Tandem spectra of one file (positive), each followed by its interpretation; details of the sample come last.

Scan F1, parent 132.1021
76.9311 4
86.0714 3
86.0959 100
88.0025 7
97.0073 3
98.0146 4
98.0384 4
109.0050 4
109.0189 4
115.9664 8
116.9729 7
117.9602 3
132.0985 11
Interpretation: C6H14NO2+; most likely C6H13NO2 as [M+H]+. No structure assigned. Likely class: Carboxylic acids and derivatives. (p = 0.96). Elutes at 8.0 min.
Chance of each structure for C6H13NO2 [M+H]+: Leucine, CC(C)CC(N)C(=O)O, p=13%; Isoleucine, CCC(C)C(N)C(=O)O, p=6%; Norleucine, CCCCC(N)C(=O)O, p=4%; not listed, p=77%

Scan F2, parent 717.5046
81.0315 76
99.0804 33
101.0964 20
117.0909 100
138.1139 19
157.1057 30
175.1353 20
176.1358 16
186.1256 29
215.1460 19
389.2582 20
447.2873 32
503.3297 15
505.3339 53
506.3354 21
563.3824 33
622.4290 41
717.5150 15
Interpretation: Not annotated. Elutes at 8.0 min.

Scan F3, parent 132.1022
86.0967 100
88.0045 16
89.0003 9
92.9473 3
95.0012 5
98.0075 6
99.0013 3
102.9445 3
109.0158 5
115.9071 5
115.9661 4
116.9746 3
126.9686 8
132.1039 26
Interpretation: C6H14NO2+; most likely C6H13NO2 as [M+H]+. No structure assigned. Likely class: Carboxylic acids and derivatives. (p = 0.95). Elutes at 8.0 min.
Chance of each structure for C6H13NO2 [M+H]+: Leucine, CC(C)CC(N)C(=O)O, p=13%; Isoleucine, CCC(C)C(N)C(=O)O, p=6%; Norleucine, CCCCC(N)C(=O)O, p=4%; not listed, p=77%

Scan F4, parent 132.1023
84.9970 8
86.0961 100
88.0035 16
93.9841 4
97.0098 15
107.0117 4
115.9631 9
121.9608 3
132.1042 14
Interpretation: C6H14NO2+; most likely C6H13NO2 as [M+H]+. No structure assigned. Likely class: Carboxylic acids and derivatives. (p = 0.97). Elutes at 8.1 min.
Chance of each structure for C6H13NO2 [M+H]+: Leucine, CC(C)CC(N)C(=O)O, p=13%; Isoleucine, CCC(C)C(N)C(=O)O, p=6%; Norleucine, CCCCC(N)C(=O)O, p=4%; not listed, p=77%

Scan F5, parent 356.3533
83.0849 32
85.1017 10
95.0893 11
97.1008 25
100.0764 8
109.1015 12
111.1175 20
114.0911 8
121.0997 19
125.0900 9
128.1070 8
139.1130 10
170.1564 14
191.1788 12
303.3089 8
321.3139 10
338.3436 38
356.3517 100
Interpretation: Ion formula C22H46NO2+; adduct and structure open. (p = 0.99). Elutes at 8.2 min.

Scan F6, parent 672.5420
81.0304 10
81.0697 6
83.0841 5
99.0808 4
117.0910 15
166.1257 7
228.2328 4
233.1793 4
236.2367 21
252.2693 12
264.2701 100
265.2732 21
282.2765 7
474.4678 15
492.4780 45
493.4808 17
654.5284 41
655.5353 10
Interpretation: HexCer 18:1;O2/14:0, C38H73NO8, [M+H]+; hexosylceramide by its class-specific fragments. Double-bond positions are not determined. Elutes at 8.2 min.

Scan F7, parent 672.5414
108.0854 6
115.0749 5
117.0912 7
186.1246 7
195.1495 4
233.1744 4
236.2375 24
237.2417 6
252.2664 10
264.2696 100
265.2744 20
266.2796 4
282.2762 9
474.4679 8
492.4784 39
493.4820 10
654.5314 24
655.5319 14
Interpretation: Assigned ions: 492.4784 C32H62NO2+, 264.2696 C18H34N+. Head-group and chain ions give hexosylceramide: HexCer 18:1;O2/14:0, C38H73NO8, [M+H]+. Double-bond positions are not determined. Elutes at 8.2 min.

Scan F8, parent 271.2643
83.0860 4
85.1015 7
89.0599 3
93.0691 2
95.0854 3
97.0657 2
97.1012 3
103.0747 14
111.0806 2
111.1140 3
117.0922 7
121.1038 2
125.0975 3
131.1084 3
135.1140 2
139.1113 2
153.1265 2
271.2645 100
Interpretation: Fragments: 111.0806 C7H11O+, 103.0747 C5H11O2+, 97.1012 C7H13+, 95.0854 C7H11+, 85.1015 C6H13+, 83.0860 C6H11+. C17H35O2+; most likely C17H34O2 as [M+H]+. No structure assigned. Likely class: Fatty Acyls. (p = 0.95). Elutes at 8.3 min.
Chance of each structure for C17H34O2 [M+H]+: Methyl hexadecanoate, CCCCCCCCCCCCCCCC(=O)OC, p=18%; not listed, p=82%

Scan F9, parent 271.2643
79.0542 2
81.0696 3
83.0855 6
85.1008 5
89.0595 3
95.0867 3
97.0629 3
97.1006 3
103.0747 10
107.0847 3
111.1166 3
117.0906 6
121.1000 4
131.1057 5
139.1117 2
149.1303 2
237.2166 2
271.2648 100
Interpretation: C17H35O2+; most likely C17H34O2 as [M+H]+. No structure assigned. Likely class: Fatty Acyls. (p = 0.95). Elutes at 8.3 min.
Chance of each structure for C17H34O2 [M+H]+: Methyl hexadecanoate, CCCCCCCCCCCCCCCC(=O)OC, p=18%; not listed, p=82%

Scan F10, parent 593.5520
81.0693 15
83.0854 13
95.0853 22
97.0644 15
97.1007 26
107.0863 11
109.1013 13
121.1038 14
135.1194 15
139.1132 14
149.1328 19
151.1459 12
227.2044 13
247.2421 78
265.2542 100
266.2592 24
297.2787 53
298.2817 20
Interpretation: Ion formula C38H73O4+; adduct and structure open. Likely class: Fatty Acyls. (p = 0.98). Elutes at 8.4 min.

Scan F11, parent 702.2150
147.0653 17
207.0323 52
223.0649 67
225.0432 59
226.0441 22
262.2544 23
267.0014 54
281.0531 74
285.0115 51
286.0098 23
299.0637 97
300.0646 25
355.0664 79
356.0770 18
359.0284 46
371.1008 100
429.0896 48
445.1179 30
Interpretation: No confident match or formula. Elutes at 8.5 min.

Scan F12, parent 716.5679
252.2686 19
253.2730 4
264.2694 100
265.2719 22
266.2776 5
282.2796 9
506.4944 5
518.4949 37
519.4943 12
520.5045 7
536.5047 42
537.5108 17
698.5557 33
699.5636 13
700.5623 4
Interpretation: Main product ions: 536.5047 C34H66NO3+, 264.2694 C18H34N+. C40H78NO9+; most likely C40H77NO9 as [M+H]+. No structure assigned. Likely class: Sphingolipids. (p = 1.00). Elutes at 8.6 min.

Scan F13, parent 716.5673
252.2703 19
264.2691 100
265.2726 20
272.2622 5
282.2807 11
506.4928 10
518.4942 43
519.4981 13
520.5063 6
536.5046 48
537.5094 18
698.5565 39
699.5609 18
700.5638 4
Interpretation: Assigned ions: 536.5046 C34H66NO3+, 518.4942 C34H64NO2+, 264.2691 C18H34N+. C40H78NO9+; most likely C40H77NO9 as [M+H]+. No structure assigned. Likely class: Sphingolipids. (p = 1.00). Elutes at 8.6 min.

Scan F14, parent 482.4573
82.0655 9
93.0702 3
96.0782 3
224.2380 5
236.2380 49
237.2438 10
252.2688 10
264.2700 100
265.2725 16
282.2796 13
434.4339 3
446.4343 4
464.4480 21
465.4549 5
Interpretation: ceramide; Cer 30:1;O2; C30H59NO3; [M+H]+. Sum composition; the individual chains are not resolved. Elutes at 8.6 min.

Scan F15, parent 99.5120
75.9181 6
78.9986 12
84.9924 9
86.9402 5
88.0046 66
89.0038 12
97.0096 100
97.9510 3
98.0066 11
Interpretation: No annotation. Elutes at 8.7 min.

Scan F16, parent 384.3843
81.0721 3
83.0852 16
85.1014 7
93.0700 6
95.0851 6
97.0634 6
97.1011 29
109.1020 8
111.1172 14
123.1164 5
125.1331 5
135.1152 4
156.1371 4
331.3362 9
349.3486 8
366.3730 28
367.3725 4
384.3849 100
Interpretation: Assigned ions: 366.3730 C24H48NO+, 97.1011 C7H13+. Ion formula C24H50NO2+; adduct and structure open. Likely class: Fatty Acyls. (p = 1.00). Elutes at 8.8 min.

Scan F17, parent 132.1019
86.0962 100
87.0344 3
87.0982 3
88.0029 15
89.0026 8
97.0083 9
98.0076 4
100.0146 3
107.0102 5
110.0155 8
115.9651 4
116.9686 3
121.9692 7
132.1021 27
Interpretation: C6H14NO2+; most likely C6H13NO2 as [M+H]+. No structure assigned. Likely class: Carboxylic acids and derivatives. (p = 0.97). Elutes at 8.8 min.
Chance of each structure for C6H13NO2 [M+H]+: Leucine, CC(C)CC(N)C(=O)O, p=13%; Isoleucine, CCC(C)C(N)C(=O)O, p=6%; Norleucine, CCCCC(N)C(=O)O, p=4%; not listed, p=77%

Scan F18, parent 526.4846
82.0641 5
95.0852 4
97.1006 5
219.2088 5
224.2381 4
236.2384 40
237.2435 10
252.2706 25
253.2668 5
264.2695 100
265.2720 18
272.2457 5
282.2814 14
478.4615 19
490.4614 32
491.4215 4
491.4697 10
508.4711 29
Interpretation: Peaks explained: 508.4711 C32H62NO3+, 490.4614 C32H60NO2+, 264.2695 C18H34N+, 236.2384 C16H30N+. Ion formula C32H64NO4+; adduct and structure open. (p = 1.00). Elutes at 8.9 min.

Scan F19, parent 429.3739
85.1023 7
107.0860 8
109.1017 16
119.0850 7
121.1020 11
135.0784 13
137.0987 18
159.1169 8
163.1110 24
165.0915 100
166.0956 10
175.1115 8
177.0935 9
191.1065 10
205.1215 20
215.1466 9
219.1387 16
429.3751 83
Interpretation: Ion formula C29H49O2+; adduct and structure open. Likely class: Prenol lipids. (p = 0.98). Elutes at 9.0 min.
Chance of each structure for C29H48O2 [M+H]+: Cc1c(C)c2c(c(C)c1O)CCC(C)(C=CCC(C)CCCC(C)CCCC(C)C)O2, p=26%; not listed, p=74%

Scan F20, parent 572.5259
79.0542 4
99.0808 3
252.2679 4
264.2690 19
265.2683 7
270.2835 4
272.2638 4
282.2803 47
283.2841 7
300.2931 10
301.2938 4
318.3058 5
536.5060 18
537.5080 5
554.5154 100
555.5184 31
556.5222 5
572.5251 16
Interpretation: C34H70NO5+; most likely C34H69NO5 as [M+H]+. No structure assigned. (p = 0.95). Elutes at 9.0 min.

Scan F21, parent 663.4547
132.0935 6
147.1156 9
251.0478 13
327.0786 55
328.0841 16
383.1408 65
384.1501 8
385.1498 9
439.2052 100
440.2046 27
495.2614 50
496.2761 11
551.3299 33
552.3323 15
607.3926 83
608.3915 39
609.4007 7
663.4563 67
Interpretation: Level 3: C42H63O4P | [M+H]+ | Tris(2,4-di-tert-butylphenyl)phosphate or isomer | CC(C)(C)c1ccc(OP(=O)(Oc2ccc(C(C)(C)C)cc2C(C)(C)C)Oc2ccc(C(C)(C)C)cc2C(C)(C)C)c(C(C)(C)C)c1. (Organic acids and derivatives / Organic phosphoric acids and derivatives). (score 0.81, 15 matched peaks). Elutes at 9.1 min.

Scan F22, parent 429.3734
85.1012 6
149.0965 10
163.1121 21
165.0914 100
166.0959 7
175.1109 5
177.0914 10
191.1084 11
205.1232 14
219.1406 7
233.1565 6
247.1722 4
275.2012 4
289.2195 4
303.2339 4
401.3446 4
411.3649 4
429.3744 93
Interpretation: Ion formula C29H49O2+; adduct and structure open. Likely class: Prenol lipids. (p = 0.99). Elutes at 9.1 min.
Chance of each structure: Cc1c(C)c2c(c(C)c1O)C=CC(C)(CCCC(C)CCCC(C)CCCC(C)C)O2 as [M+H]+, p=12%; Tocopherylquinone, CC1=C(C)C(=O)C(CCC(C)(O)CCCC(C)CCCC(C)CCCC(C)C)=C(C)C1=O as [M+H-H2O]+, p=9%; Cc1c(C)c2c(c(C)c1O)CCC(C)(CCCC(C)CCCC(C)CCCC(C)(C)O)O2 as [M+H-H2O]+, p=4%; 13-hydroxy-alpha-tocopherol, Cc1c(C)c2c(c(C)c1O)CCC(C)(CCCC(C)CCCC(C)CCCC(C)CO)O2 as [M+H-H2O]+, p=3%; not listed, p=72%

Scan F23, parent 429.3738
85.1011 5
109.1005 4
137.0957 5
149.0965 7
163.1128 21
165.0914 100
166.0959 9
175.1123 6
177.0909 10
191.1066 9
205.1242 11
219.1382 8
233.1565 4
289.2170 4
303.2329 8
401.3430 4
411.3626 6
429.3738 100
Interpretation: Ion formula C29H49O2+; adduct and structure open. Likely class: Prenol lipids. (p = 0.98). Elutes at 9.1 min.
Chance of each structure for C29H48O2 [M+H]+: Cc1c(C)c2c(c(C)c1O)CCC(C)(C=CCC(C)CCCC(C)CCCC(C)C)O2, p=26%; not listed, p=74%

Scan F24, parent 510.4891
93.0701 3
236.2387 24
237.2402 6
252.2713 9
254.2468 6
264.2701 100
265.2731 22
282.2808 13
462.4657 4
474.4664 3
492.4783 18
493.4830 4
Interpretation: Head-group and chain ions give ceramide: Cer 18:1;O2/14:0, C32H63NO3, [M+H]+. Elutes at 9.2 min.

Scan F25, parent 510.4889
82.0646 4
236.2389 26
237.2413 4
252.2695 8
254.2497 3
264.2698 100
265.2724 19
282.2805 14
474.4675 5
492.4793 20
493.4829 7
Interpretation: Head-group and chain ions give ceramide: Cer 18:1;O2/14:0, C32H63NO3, [M+H]+. Elutes at 9.2 min.

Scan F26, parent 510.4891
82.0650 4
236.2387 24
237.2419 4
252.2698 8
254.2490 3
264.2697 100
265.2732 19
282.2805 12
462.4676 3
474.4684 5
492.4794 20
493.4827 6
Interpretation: Fragments are those of a ceramide. Mass fits Cer 18:1;O2/14:0, C32H63NO3, as [M+H]+. Double-bond positions are not determined. Elutes at 9.2 min.

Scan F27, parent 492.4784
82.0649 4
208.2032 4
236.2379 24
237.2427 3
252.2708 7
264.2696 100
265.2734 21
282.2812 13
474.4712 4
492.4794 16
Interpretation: Fragment formulas: 264.2696 C18H34N+, 236.2379 C16H30N+, 82.0649 C5H8N+. Ion formula C32H62NO2+; adduct and structure open. Likely class: Sphingolipids. (p = 1.00). Elutes at 9.2 min.

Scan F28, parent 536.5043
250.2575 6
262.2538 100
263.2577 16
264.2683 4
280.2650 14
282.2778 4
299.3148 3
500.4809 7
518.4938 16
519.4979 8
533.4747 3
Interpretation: Fragment formulas: 518.4938 C34H64NO2+, 262.2538 C18H32N+. C34H66NO3+; most likely C34H65NO3 as [M+H]+. No structure assigned. Likely class: Sphingolipids. (p = 0.97). Elutes at 9.3 min.

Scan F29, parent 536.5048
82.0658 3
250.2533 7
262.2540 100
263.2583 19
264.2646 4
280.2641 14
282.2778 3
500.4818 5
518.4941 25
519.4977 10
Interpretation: C34H66NO3+; most likely C34H65NO3 as [M+H]+. No structure assigned. Likely class: Sphingolipids. (p = 1.00). Elutes at 9.3 min.

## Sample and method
Organism: Homo sapiens
Mass spectrometer: maXis
Study design: Fecal metabolomics of infants, comparing those who responded to rotavirus vaccine with those who did not. Stool extracts were profiled by untargeted LC-MS/MS alongside blanks and pooled QC samples.
Sample metadata: cesarean delivery: No; treatment: antibiotic use: <1 week; clinical group: rotavirus vaccine responder; extract: 90% ethanol; material: stool
Project: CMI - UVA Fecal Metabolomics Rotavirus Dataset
